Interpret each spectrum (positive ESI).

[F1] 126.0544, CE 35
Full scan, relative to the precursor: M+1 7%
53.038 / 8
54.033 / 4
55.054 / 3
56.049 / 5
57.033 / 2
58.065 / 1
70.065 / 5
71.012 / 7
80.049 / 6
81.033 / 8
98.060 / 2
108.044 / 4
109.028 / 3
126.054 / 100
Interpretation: Composition C6H8NO2+; not identified further. Observed at 1.1 min.
Peak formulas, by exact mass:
  126.054 precursor
  109.028 C6H5O2+ loss of NH3
  108.044 C6H6NO+ loss of H2O
  98.060 C5H8NO+ loss of CO
  81.033 C5H5O+ loss of CH3NO
  80.049 C5H6N+ loss of CH2O2
  71.012 C3H3O2+ loss of C3H5N
  70.065 C4H8N+ loss of C2O2
  57.033 C3H5O+ loss of C3H3NO
  56.049 C3H6N+ loss of C3H2O2
  55.054 C4H7+ loss of C2HNO2
  54.033 C3H4N+ loss of C3H4O2
  53.038 C4H5+ loss of C2H3NO2

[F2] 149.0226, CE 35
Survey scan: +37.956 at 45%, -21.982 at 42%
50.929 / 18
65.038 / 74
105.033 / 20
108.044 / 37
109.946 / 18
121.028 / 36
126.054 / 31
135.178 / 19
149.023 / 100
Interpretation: Composition C8H5O3+; not identified further. Observed at 1.2 min.
Peak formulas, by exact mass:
  149.023 precursor
  121.028 C7H5O2+ loss of CO
  105.033 C7H5O+ loss of CO2
  65.038 C5H5+ loss of C3O3

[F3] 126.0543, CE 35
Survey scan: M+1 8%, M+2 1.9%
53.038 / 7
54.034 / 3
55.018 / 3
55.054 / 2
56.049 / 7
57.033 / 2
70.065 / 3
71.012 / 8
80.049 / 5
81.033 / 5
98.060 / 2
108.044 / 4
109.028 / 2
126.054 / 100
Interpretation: Composition C6H8NO2+; not identified further. Observed at 1.2 min.
Peak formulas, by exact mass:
  126.054 precursor
  109.028 C6H5O2+ loss of NH3
  108.044 C6H6NO+ loss of H2O
  98.060 C5H8NO+ loss of CO
  81.033 C5H5O+ loss of CH3NO
  80.049 C5H6N+ loss of CH2O2
  71.012 C3H3O2+ loss of C3H5N
  70.065 C4H8N+ loss of C2O2
  57.033 C3H5O+ loss of C3H3NO
  56.049 C3H6N+ loss of C3H2O2
  55.054 C4H7+ loss of C2HNO2
  55.018 C3H3O+ loss of C3H5NO
  54.034 C3H4N+ loss of C3H4O2
  53.038 C4H5+ loss of C2H3NO2

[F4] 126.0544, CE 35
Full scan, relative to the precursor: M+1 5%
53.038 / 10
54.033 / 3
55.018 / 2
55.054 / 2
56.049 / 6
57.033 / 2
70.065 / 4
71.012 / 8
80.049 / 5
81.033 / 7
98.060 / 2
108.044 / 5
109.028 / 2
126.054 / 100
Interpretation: Composition C6H8NO2+; not identified further. Observed at 1.2 min.
Peak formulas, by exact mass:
  126.054 precursor
  109.028 C6H5O2+ loss of NH3
  108.044 C6H6NO+ loss of H2O
  98.060 C5H8NO+ loss of CO
  81.033 C5H5O+ loss of CH3NO
  80.049 C5H6N+ loss of CH2O2
  71.012 C3H3O2+ loss of C3H5N
  70.065 C4H8N+ loss of C2O2
  57.033 C3H5O+ loss of C3H3NO
  56.049 C3H6N+ loss of C3H2O2
  55.054 C4H7+ loss of C2HNO2
  55.018 C3H3O+ loss of C3H5NO
  54.033 C3H4N+ loss of C3H4O2
  53.038 C4H5+ loss of C2H3NO2

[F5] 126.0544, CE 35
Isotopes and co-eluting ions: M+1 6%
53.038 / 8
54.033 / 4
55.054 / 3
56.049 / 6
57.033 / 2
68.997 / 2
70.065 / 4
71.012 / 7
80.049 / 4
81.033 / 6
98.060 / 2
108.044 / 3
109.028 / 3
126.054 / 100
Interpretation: Composition C6H8NO2+; not identified further. Observed at 1.3 min.
Peak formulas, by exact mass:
  126.054 precursor
  109.028 C6H5O2+ loss of NH3
  108.044 C6H6NO+ loss of H2O
  98.060 C5H8NO+ loss of CO
  81.033 C5H5O+ loss of CH3NO
  80.049 C5H6N+ loss of CH2O2
  71.012 C3H3O2+ loss of C3H5N
  70.065 C4H8N+ loss of C2O2
  68.997 C3HO2+ loss of C3H7N
  57.033 C3H5O+ loss of C3H3NO
  56.049 C3H6N+ loss of C3H2O2
  55.054 C4H7+ loss of C2HNO2
  54.033 C3H4N+ loss of C3H4O2
  53.038 C4H5+ loss of C2H3NO2

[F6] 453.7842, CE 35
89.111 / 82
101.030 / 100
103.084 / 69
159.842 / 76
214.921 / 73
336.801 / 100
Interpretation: Unknown. Observed at 1.3 min.

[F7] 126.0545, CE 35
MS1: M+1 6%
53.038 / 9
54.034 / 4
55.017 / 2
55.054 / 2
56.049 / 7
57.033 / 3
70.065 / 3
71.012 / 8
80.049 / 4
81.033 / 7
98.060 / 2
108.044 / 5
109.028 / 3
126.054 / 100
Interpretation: Composition C6H8NO2+; not identified further. Observed at 1.3 min.
Peak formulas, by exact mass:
  126.054 precursor
  109.028 C6H5O2+ loss of NH3
  108.044 C6H6NO+ loss of H2O
  98.060 C5H8NO+ loss of CO
  81.033 C5H5O+ loss of CH3NO
  80.049 C5H6N+ loss of CH2O2
  71.012 C3H3O2+ loss of C3H5N
  70.065 C4H8N+ loss of C2O2
  57.033 C3H5O+ loss of C3H3NO
  56.049 C3H6N+ loss of C3H2O2
  55.054 C4H7+ loss of C2HNO2
  55.017 C3H3O+ loss of C3H5NO
  54.034 C3H4N+ loss of C3H4O2
  53.038 C4H5+ loss of C2H3NO2

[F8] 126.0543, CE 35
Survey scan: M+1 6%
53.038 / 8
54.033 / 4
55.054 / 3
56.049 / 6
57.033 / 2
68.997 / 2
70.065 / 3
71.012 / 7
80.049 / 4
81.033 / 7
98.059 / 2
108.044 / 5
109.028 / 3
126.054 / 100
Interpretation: Composition C6H8NO2+; not identified further. Observed at 1.4 min.
Peak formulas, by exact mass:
  126.054 precursor
  109.028 C6H5O2+ loss of NH3
  108.044 C6H6NO+ loss of H2O
  98.059 C5H8NO+ loss of CO
  81.033 C5H5O+ loss of CH3NO
  80.049 C5H6N+ loss of CH2O2
  71.012 C3H3O2+ loss of C3H5N
  70.065 C4H8N+ loss of C2O2
  68.997 C3HO2+ loss of C3H7N
  57.033 C3H5O+ loss of C3H3NO
  56.049 C3H6N+ loss of C3H2O2
  55.054 C4H7+ loss of C2HNO2
  54.033 C3H4N+ loss of C3H4O2
  53.038 C4H5+ loss of C2H3NO2

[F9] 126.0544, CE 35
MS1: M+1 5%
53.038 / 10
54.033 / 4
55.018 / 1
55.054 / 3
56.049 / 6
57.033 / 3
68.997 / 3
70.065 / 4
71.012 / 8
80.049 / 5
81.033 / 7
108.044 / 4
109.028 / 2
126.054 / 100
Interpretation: Composition C6H8NO2+; not identified further. Observed at 1.4 min.
Peak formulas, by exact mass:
  126.054 precursor
  109.028 C6H5O2+ loss of NH3
  108.044 C6H6NO+ loss of H2O
  81.033 C5H5O+ loss of CH3NO
  80.049 C5H6N+ loss of CH2O2
  71.012 C3H3O2+ loss of C3H5N
  70.065 C4H8N+ loss of C2O2
  68.997 C3HO2+ loss of C3H7N
  57.033 C3H5O+ loss of C3H3NO
  56.049 C3H6N+ loss of C3H2O2
  55.054 C4H7+ loss of C2HNO2
  55.018 C3H3O+ loss of C3H5NO
  54.033 C3H4N+ loss of C3H4O2
  53.038 C4H5+ loss of C2H3NO2

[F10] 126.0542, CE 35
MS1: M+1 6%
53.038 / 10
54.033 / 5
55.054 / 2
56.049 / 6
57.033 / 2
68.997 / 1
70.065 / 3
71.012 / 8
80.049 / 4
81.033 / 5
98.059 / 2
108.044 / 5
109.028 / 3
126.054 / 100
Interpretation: Composition C6H8NO2+; not identified further. Observed at 1.5 min.
Peak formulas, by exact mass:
  126.054 precursor
  109.028 C6H5O2+ loss of NH3
  108.044 C6H6NO+ loss of H2O
  98.059 C5H8NO+ loss of CO
  81.033 C5H5O+ loss of CH3NO
  80.049 C5H6N+ loss of CH2O2
  71.012 C3H3O2+ loss of C3H5N
  70.065 C4H8N+ loss of C2O2
  68.997 C3HO2+ loss of C3H7N
  57.033 C3H5O+ loss of C3H3NO
  56.049 C3H6N+ loss of C3H2O2
  55.054 C4H7+ loss of C2HNO2
  54.033 C3H4N+ loss of C3H4O2
  53.038 C4H5+ loss of C2H3NO2

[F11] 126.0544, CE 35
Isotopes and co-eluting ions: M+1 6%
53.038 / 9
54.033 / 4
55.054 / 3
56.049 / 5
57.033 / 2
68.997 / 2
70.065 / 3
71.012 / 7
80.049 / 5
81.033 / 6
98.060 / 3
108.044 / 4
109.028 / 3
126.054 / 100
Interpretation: Composition C6H8NO2+; not identified further. Observed at 1.5 min.
Peak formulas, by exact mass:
  126.054 precursor
  109.028 C6H5O2+ loss of NH3
  108.044 C6H6NO+ loss of H2O
  98.060 C5H8NO+ loss of CO
  81.033 C5H5O+ loss of CH3NO
  80.049 C5H6N+ loss of CH2O2
  71.012 C3H3O2+ loss of C3H5N
  70.065 C4H8N+ loss of C2O2
  68.997 C3HO2+ loss of C3H7N
  57.033 C3H5O+ loss of C3H3NO
  56.049 C3H6N+ loss of C3H2O2
  55.054 C4H7+ loss of C2HNO2
  54.033 C3H4N+ loss of C3H4O2
  53.038 C4H5+ loss of C2H3NO2

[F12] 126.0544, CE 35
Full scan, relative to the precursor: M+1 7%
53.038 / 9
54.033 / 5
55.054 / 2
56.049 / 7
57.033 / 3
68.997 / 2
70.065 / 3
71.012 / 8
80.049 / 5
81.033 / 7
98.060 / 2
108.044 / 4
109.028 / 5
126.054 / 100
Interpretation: Composition C6H8NO2+; not identified further. Observed at 1.6 min.
Peak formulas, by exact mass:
  126.054 precursor
  109.028 C6H5O2+ loss of NH3
  108.044 C6H6NO+ loss of H2O
  98.060 C5H8NO+ loss of CO
  81.033 C5H5O+ loss of CH3NO
  80.049 C5H6N+ loss of CH2O2
  71.012 C3H3O2+ loss of C3H5N
  70.065 C4H8N+ loss of C2O2
  68.997 C3HO2+ loss of C3H7N
  57.033 C3H5O+ loss of C3H3NO
  56.049 C3H6N+ loss of C3H2O2
  55.054 C4H7+ loss of C2HNO2
  54.033 C3H4N+ loss of C3H4O2
  53.038 C4H5+ loss of C2H3NO2

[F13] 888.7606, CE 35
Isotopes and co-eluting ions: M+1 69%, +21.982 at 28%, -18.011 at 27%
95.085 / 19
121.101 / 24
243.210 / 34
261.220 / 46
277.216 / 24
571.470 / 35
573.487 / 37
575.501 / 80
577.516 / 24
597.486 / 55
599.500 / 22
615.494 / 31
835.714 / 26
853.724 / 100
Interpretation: Composition C55H102NO7+; not identified further. This ion alone may not settle the call. Observed at 1.6 min.
Peak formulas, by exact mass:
  853.724 C55H97O6+ loss of H2O + NH3
  835.714 C55H95O5+ loss of 2 H2O + NH3
  615.494 C39H67O5+
  599.500 C39H67O4+
  577.516 C37H69O4+
  575.501 C37H67O4+
  573.487 C37H65O4+
  571.470 C37H63O4+
  277.216 C18H29O2+
  261.220 C18H29O+
  243.210 C18H27+
  121.101 C9H13+
  95.085 C7H11+

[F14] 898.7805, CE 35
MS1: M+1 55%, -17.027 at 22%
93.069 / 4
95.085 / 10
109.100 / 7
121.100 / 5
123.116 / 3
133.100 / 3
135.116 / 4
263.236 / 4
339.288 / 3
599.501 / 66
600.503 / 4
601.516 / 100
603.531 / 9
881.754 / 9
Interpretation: Level 3: TG 54:5 | C57H100O6 | [M+NH4]+. Observed at 1.6 min.
Peak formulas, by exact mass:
  881.754 C57H101O6+ loss of NH3
  603.531 C39H71O4+
  601.516 C39H69O4+
  599.501 C39H67O4+
  263.236 C18H31O+
  121.100 C9H13+
  109.100 C8H13+
  95.085 C7H11+

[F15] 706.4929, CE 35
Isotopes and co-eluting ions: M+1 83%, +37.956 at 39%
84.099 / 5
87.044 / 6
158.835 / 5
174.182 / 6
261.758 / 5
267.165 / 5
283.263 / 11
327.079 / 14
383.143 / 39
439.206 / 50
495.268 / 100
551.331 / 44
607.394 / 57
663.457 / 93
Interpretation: Unknown. Observed at 1.6 min.

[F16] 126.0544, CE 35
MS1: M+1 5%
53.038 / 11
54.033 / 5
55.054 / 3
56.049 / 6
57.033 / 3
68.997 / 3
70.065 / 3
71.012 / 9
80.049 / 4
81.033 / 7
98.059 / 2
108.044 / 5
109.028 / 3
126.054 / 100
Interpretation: Likely formula C6H7NO2 ([M+H]+, ion C6H8NO2+). Observed at 1.6 min.
Peak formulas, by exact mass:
  126.054 precursor
  109.028 C6H5O2+ loss of NH3
  108.044 C6H6NO+ loss of H2O
  98.059 C5H8NO+ loss of CO
  81.033 C5H5O+ loss of CH3NO
  80.049 C5H6N+ loss of CH2O2
  71.012 C3H3O2+ loss of C3H5N
  70.065 C4H8N+ loss of C2O2
  68.997 C3HO2+ loss of C3H7N
  57.033 C3H5O+ loss of C3H3NO
  56.049 C3H6N+ loss of C3H2O2
  55.054 C4H7+ loss of C2HNO2
  54.033 C3H4N+ loss of C3H4O2
  53.038 C4H5+ loss of C2H3NO2
Candidates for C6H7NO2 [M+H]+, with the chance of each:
  2-methyl-4H-1,4-oxazepin-5-one, CC1=CNC(=O)C=CO1: 0.06
  Cc1occc(=O)c1N (in silico): 0.04
  Cc1c(N)occc1=O (in silico): 0.03
  something else: 0.87

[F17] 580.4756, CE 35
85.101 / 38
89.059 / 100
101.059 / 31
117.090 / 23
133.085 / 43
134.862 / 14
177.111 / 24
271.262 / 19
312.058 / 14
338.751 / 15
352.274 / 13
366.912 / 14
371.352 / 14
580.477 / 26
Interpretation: Composition C31H66NO8+; not identified further. Observed at 1.6 min.
Peak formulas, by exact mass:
  580.477 precursor
  271.262 C17H35O2+
  117.090 C6H13O2+
  101.059 C5H9O2+
  85.101 C6H13+

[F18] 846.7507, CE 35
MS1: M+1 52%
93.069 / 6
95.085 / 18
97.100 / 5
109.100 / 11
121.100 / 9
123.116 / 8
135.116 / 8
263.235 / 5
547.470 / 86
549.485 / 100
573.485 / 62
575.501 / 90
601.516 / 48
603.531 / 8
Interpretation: Lipid: TG 50:3 (C53H96O6, [M+NH4]+). Observed at 1.6 min.
Peak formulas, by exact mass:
  603.531 C39H71O4+
  601.516 C39H69O4+
  575.501 C37H67O4+
  573.485 C37H65O4+
  549.485 C35H65O4+
  547.470 C35H63O4+
  263.235 C18H31O+
  135.116 C10H15+
  123.116 C9H15+
  121.100 C9H13+
  109.100 C8H13+
  97.100 C7H13+
  95.085 C7H11+
  93.069 C7H9+

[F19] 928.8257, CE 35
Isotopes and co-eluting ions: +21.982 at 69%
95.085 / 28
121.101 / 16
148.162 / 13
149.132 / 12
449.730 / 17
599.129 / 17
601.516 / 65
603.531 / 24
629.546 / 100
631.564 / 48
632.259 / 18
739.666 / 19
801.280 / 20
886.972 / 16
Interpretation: [M+NH4]+ of TG 56:4, C59H106O6 (rule-based lipid annotation). Observed at 1.7 min.
Peak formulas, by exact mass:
  631.564 C41H75O4+
  629.546 C41H73O4+
  603.531 C39H71O4+
  601.516 C39H69O4+
  149.132 C11H17+
  121.101 C9H13+
  95.085 C7H11+

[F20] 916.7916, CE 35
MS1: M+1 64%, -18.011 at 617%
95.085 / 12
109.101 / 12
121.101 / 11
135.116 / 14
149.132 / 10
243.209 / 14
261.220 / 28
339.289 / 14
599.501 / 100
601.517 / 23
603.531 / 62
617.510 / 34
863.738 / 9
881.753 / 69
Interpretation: C57H102O7, [M+NH4]+: TG 54:4;O or an isomer (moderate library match). Only the total of carbons and double bonds is known. Belongs to triacylglycerol. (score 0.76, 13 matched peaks). Observed at 1.7 min.
Peak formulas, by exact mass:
  881.753 C57H101O6+ loss of H2O + NH3
  617.510 C39H69O5+
  603.531 C39H71O4+
  601.517 C39H69O4+
  599.501 C39H67O4+
  339.289 C21H39O3+
  261.220 C18H29O+
  243.209 C18H27+
  149.132 C11H17+
  135.116 C10H15+
  121.101 C9H13+

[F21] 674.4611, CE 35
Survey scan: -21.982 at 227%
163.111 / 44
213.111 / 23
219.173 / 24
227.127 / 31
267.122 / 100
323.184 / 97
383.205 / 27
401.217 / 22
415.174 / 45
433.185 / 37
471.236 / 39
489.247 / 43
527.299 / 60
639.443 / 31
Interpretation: Composition C39H64NO8+; not identified further. Class: Benzene and substituted derivatives. Observed at 1.7 min.
Peak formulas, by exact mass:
  489.247 C27H37O8+
  433.185 C23H29O8+
  401.217 C23H31NO5+•
  383.205 C20H31O7+
  323.184 C18H27O5+
  267.122 C14H19O5+
  227.127 C12H19O4+
  219.173 C15H23O+
  213.111 C11H17O4+
  163.111 C11H15O+

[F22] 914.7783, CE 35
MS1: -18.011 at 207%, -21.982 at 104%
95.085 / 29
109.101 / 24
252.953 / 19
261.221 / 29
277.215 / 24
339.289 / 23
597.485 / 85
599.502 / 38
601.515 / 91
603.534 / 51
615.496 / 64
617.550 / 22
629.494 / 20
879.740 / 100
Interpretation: Composition C57H104NO7+; not identified further. Class: Glycerolipids. Observed at 1.7 min.
Peak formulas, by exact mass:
  879.740 C57H99O6+ loss of H2O + NH3
  615.496 C39H67O5+
  603.534 C39H71O4+
  601.515 C39H69O4+
  599.502 C39H67O4+
  597.485 C39H65O4+
  339.289 C24H37N+•
  277.215 C18H29O2+
  109.101 C8H13+
  95.085 C7H11+

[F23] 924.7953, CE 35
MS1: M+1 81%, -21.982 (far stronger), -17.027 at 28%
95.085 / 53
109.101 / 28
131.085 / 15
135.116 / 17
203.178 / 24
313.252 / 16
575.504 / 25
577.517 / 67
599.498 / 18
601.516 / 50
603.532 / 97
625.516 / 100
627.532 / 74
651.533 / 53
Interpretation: Composition C59H106NO6+; not identified further. Class: Glycerolipids. Observed at 1.7 min.
Peak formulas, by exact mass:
  651.533 C43H71O4+
  627.532 C41H71O4+
  625.516 C41H69O4+
  603.532 C39H71O4+
  601.516 C39H69O4+
  599.498 C39H67O4+
  577.517 C37H69O4+
  575.504 C40H65NO+•
  313.252 C22H33O+
  203.178 C15H23+
  135.116 C10H15+
  131.085 C10H11+
  109.101 C8H13+
  95.085 C7H11+

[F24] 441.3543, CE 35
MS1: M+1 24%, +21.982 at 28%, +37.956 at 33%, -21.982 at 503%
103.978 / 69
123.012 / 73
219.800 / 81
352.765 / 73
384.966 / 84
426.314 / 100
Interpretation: No confident match or formula. Observed at 1.7 min.

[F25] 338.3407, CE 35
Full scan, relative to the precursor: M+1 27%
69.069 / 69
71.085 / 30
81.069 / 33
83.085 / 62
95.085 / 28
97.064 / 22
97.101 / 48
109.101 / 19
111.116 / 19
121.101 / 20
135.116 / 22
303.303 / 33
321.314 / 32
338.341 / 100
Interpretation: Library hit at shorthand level: FA 22:1 amide | C22H43NO | [M+H]+. The chain is known only by its carbons and double bonds. (fatty acid amide). Observed at 1.7 min.
Peak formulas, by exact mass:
  338.341 precursor
  321.314 C22H41O+ loss of NH3
  303.303 C22H39+ loss of H2O + NH3
  135.116 C10H15+
  121.101 C9H13+
  111.116 C8H15+
  109.101 C8H13+
  97.101 C7H13+
  97.064 C6H9O+
  95.085 C7H11+
  83.085 C6H11+
  81.069 C6H9+
  71.085 C5H11+
  69.069 C5H9+

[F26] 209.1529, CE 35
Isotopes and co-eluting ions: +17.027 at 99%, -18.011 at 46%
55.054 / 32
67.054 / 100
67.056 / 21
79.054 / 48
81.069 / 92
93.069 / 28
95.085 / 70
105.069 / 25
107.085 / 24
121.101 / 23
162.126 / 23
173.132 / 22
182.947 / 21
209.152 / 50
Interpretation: Composition C13H21O2+; not identified further. Observed at 1.8 min.
Peak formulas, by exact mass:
  209.152 precursor
  173.132 C13H17+ loss of 2 H2O
  121.101 C9H13+ loss of C4H8O2
  107.085 C8H11+
  105.069 C8H9+
  95.085 C7H11+
  93.069 C7H9+
  81.069 C6H9+
  79.054 C6H7+
  67.054 C5H7+
  55.054 C4H7+

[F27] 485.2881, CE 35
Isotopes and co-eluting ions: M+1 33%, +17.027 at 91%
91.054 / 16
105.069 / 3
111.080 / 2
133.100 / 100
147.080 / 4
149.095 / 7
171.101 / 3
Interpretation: Level 3: C29H40O6 | [M+H]+ | CCCc1ccc(C2OC(C(O)CO)C3OC(c4ccc(CCC)cc4)OC(CCC)C3O2)cc1 or isomer. Belongs to Benzenoids / Benzene and substituted derivatives. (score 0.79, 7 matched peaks). Observed at 1.8 min.
Peak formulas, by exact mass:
  149.095 C10H13O+
  147.080 C10H11O+
  133.100 C10H13+
  111.080 C7H11O+
  105.069 C8H9+
  91.054 C7H7+

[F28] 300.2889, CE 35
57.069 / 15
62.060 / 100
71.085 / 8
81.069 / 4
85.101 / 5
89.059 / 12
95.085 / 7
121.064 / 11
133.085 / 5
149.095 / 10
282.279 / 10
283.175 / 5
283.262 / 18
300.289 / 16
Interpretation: Neutral formula C18H37NO2 ([M+H]+); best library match Palmitoylethanolamide, SMILES C(CCCCCCCCCC)CCCCC(=O)NCCO. The spectrum does not place double bonds or branches. Class: Organic acids and derivatives > Carboximidic acids and derivatives. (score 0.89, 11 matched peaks). Observed at 1.8 min.
Peak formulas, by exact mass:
  300.289 precursor
  283.262 C18H35O2+ loss of NH3
  282.279 C18H36NO+ loss of H2O
  95.085 C7H11+
  85.101 C6H13+
  81.069 C6H9+
  71.085 C5H11+
  62.060 C2H8NO+
  57.069 C4H9+

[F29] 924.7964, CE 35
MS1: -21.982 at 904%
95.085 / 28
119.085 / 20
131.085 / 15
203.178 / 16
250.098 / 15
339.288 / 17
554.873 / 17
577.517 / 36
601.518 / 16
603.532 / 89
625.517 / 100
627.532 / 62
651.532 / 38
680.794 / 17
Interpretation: Likely formula C59H102O6 ([M+NH4]+, ion C59H106NO6+). Class: Glycerolipids. Observed at 1.8 min.
Peak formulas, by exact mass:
  651.532 C43H71O4+
  627.532 C41H71O4+
  625.517 C41H69O4+
  603.532 C39H71O4+
  601.518 C39H69O4+
  577.517 C37H69O4+
  339.288 C21H39O3+
  250.098 C17H14O2+•
  203.178 C15H23+
  131.085 C10H11+
  119.085 C9H11+
  95.085 C7H11+

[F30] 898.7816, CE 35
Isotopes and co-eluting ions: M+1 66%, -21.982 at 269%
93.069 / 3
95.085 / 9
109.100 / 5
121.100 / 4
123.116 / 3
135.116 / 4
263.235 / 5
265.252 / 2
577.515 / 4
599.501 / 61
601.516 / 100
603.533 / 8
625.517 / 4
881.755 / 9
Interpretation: Likely formula C57H100O6 ([M+NH4]+, ion C57H104NO6+). Class: Glycerolipids. Observed at 1.8 min.
Peak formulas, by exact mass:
  881.755 C57H101O6+ loss of NH3
  603.533 C39H71O4+
  601.516 C39H69O4+
  599.501 C39H67O4+
  263.235 C18H31O+
  135.116 C10H15+
  121.100 C9H13+
  109.100 C8H13+
  95.085 C7H11+

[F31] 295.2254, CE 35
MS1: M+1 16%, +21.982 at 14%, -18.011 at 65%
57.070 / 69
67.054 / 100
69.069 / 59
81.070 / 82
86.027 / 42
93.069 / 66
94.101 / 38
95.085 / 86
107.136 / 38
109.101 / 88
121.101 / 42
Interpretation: Composition C18H31O3+; not identified further. Observed at 1.8 min.
Peak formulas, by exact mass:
  121.101 C9H13+
  109.101 C8H13+
  95.085 C7H11+
  93.069 C7H9+
  81.070 C6H9+
  69.069 C5H9+
  67.054 C5H7+
  57.070 C4H9+

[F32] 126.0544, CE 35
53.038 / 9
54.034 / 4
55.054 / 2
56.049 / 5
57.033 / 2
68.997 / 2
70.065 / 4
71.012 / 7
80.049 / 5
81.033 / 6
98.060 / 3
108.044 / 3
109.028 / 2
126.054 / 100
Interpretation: Likely formula C6H7NO2 ([M+H]+, ion C6H8NO2+). Observed at 1.8 min.
Peak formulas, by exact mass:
  126.054 precursor
  109.028 C6H5O2+ loss of NH3
  108.044 C6H6NO+ loss of H2O
  98.060 C5H8NO+ loss of CO
  81.033 C5H5O+ loss of CH3NO
  80.049 C5H6N+ loss of CH2O2
  71.012 C3H3O2+ loss of C3H5N
  70.065 C4H8N+ loss of C2O2
  68.997 C3HO2+ loss of C3H7N
  57.033 C3H5O+ loss of C3H3NO
  56.049 C3H6N+ loss of C3H2O2
  55.054 C4H7+ loss of C2HNO2
  54.034 C3H4N+ loss of C3H4O2
  53.038 C4H5+ loss of C2H3NO2
Candidates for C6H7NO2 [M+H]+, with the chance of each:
  2-methyl-4H-1,4-oxazepin-5-one, CC1=CNC(=O)C=CO1: 0.06
  Cc1occc(=O)c1N (in silico): 0.04
  Cc1c(N)occc1=O (in silico): 0.03
  something else: 0.87

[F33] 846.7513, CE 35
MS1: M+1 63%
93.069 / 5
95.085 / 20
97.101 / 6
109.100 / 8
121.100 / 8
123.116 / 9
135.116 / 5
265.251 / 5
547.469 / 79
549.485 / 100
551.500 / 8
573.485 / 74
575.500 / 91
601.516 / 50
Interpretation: Lipid: TG 50:3 (C53H96O6, [M+NH4]+). Observed at 1.8 min.
Peak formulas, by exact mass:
  601.516 C39H69O4+
  575.500 C37H67O4+
  573.485 C37H65O4+
  551.500 C35H67O4+
  549.485 C35H65O4+
  547.469 C35H63O4+
  265.251 C18H33O+
  135.116 C10H15+
  123.116 C9H15+
  121.100 C9H13+
  109.100 C8H13+
  97.101 C7H13+
  95.085 C7H11+
  93.069 C7H9+

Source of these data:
Species: Homo sapiens
Instrument: Obitrap ID-X Tribrid
Time: 2-10 days (fresh, pre-placement)
Method: HILIC, positive ESI, metabolomics
Decomposition stage: Fresh
Clinical group: deceased body donor
Material: tibial bone
Dataset: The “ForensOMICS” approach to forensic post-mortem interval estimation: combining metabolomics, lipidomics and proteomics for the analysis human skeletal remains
